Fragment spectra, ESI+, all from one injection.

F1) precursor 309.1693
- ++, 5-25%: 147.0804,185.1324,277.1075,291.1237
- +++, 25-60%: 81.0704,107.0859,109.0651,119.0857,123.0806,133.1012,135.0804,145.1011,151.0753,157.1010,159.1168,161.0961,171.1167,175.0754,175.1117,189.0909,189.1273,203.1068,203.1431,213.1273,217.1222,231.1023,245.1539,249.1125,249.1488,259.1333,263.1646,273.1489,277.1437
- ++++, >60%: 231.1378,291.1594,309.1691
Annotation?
Composition C17H25O5+; not identified further. (p = 1.00). Observed at 7.1 min.

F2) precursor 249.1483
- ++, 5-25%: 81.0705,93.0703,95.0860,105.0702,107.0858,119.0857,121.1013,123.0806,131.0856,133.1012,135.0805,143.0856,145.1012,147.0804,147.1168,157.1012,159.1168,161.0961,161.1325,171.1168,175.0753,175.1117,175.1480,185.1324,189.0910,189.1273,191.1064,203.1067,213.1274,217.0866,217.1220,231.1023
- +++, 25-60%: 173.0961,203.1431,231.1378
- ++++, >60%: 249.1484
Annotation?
Composition C15H21O3+; not identified further. (p = 1.00). Observed at 7.2 min.

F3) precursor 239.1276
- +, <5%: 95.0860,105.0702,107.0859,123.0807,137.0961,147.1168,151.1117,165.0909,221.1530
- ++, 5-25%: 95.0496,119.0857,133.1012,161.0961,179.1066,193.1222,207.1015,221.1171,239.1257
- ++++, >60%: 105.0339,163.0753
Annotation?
Ion C13H19O4+, likely [M+H]+ of C13H18O4; structure open. (p = 0.93). Observed at 7.4 min.

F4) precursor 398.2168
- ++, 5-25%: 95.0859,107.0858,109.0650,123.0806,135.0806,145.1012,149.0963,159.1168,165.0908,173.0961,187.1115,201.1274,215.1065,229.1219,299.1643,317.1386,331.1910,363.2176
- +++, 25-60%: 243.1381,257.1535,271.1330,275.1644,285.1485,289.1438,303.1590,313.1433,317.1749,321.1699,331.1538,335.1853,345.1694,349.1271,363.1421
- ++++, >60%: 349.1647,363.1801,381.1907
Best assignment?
Ion C20H32NO7+, likely [M+NH4]+ of C20H28O7; structure open. (p = 0.97). Observed at 7.6 min.

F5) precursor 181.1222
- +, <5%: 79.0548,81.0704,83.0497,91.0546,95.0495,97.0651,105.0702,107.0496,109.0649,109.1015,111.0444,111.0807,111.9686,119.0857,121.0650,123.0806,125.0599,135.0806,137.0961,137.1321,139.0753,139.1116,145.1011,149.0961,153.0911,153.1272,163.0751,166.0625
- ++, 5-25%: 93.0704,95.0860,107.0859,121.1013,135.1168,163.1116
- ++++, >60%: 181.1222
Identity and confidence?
[M+H]+, C11H16O2, CC1(C)CCCC2(C)OC(=O)C=C12, Dihydroactinidiolide [level 2]. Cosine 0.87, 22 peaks. Observed at 7.7 min.

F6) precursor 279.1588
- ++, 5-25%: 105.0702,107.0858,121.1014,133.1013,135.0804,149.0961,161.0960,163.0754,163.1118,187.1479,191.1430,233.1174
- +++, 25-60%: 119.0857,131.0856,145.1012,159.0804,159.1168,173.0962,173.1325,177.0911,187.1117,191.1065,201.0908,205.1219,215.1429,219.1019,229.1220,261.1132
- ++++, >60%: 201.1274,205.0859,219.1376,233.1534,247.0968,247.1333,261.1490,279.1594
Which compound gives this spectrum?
Composition C16H23O4+; not identified further. (p = 1.00). Observed at 7.8 min.

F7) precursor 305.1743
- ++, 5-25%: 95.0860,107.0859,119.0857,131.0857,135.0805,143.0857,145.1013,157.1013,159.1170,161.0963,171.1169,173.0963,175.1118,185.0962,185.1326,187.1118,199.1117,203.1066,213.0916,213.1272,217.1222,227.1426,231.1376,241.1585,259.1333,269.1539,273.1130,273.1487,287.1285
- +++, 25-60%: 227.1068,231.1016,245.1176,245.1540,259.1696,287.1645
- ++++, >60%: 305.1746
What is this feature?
Composition C18H25O4+; not identified further. (p = 1.00). Observed at 7.8 min.

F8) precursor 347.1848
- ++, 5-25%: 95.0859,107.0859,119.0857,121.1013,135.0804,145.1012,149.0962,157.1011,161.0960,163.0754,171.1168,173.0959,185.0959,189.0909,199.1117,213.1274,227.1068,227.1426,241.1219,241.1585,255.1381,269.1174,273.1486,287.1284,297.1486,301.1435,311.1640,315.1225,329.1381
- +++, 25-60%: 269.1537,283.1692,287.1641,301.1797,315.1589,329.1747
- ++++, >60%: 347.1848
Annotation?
Composition C20H27O5+; not identified further. (p = 0.99). Observed at 7.8 min.

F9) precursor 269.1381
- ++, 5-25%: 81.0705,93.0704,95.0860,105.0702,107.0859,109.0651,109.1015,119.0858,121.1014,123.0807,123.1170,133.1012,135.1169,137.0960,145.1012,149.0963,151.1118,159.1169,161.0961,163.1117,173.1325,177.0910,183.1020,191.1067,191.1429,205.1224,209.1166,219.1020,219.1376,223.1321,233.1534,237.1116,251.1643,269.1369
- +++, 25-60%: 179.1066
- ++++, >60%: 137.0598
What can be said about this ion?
Composition C14H21O5+; not identified further. (p = 0.99). Observed at 8.0 min.

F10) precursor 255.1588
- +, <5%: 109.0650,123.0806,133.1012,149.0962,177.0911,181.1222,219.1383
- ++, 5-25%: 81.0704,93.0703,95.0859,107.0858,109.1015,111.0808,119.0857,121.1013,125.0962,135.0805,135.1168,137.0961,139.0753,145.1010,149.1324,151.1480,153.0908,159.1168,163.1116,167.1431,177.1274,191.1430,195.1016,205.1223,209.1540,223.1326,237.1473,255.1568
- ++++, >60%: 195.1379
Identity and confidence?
Ion C14H23O4+, likely [M+H]+ of C14H22O4; structure open. (p = 0.87). Observed at 8.3 min.

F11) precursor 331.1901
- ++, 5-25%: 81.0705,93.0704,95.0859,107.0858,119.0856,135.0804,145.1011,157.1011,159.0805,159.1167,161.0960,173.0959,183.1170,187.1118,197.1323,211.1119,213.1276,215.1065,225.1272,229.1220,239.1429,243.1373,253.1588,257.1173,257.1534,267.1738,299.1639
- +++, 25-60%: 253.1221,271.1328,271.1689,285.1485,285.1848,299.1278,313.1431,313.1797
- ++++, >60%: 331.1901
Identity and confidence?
Composition C20H27O4+; not identified further. (p = 1.00). Observed at 8.4 min.

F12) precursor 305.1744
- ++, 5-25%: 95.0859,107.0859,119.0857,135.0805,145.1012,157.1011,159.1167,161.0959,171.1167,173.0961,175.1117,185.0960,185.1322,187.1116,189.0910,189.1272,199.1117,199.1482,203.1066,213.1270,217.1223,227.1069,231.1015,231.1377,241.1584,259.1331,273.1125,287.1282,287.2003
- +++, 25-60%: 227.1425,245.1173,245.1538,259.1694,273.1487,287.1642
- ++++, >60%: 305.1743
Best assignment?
Composition C18H25O4+; not identified further. (p = 1.00). Observed at 8.4 min.

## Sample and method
Source given for the study: environmental samples
Instrument: Q Exactive
Preparation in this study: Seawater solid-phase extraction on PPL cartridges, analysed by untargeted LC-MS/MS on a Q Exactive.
Material: coastal sea water DOM
Extract: PPL solid-phase extraction
Dataset: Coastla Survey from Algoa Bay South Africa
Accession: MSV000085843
